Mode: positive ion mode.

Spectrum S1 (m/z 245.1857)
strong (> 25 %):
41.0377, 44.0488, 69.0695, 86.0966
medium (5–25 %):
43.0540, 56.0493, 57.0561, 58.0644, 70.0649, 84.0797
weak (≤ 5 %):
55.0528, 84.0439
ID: C12H25N2O3+; most likely C12H24N2O3 as [M+H]+. No structure assigned. Class: Carboxylic acids and derivatives. tR 2.2 min.
Peaks:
  m/z 86.0966 C5H12N+
  m/z 84.0797 C5H10N+
  m/z 70.0649 C4H8N+
  m/z 69.0695 C5H9+
  m/z 58.0644 C3H8N+
  m/z 56.0493 C3H6N+
  m/z 44.0488 C2H6N+
  m/z 43.0540 C3H7+
  m/z 41.0377 C3H5+

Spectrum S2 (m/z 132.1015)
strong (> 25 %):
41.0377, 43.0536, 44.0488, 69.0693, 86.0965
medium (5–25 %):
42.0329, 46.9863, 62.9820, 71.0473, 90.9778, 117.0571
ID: Composition C6H14NO2+; not identified further. Class: Carboxylic acids and derivatives. tR 2.2 min.
Peaks:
  m/z 86.0965 C5H12N+
  m/z 69.0693 C5H9+
  m/z 44.0488 C2H6N+
  m/z 43.0536 C3H7+
  m/z 42.0329 C2H4N+
  m/z 41.0377 C3H5+

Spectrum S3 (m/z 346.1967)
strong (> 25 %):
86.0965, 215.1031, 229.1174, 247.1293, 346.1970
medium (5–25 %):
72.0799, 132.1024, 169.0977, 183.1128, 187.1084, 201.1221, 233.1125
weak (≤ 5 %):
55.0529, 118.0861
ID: C15H28N3O6+; most likely C15H27N3O6 as [M+H]+. No structure assigned. Class: Polypeptides. tR 2.2 min.
Peaks:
  m/z 346.1970 C15H28N3O6+ (precursor)
  m/z 247.1293 C10H19N2O5+
  m/z 233.1125 C9H17N2O5+
  m/z 229.1174 C10H17N2O4+
  m/z 215.1031 C9H15N2O4+
  m/z 201.1221 C9H17N2O3+
  m/z 187.1084 C8H15N2O3+
  m/z 183.1128 C9H15N2O2+
  m/z 169.0977 C8H13N2O2+
  m/z 132.1024 C6H14NO2+
  m/z 118.0861 C5H12NO2+
  m/z 86.0965 C5H12N+
  m/z 72.0799 C4H10N+

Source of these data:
Species: Penicillium atrosanguineum
Mass spectrometer: 6545 Q-TOF LC/MS
Preparation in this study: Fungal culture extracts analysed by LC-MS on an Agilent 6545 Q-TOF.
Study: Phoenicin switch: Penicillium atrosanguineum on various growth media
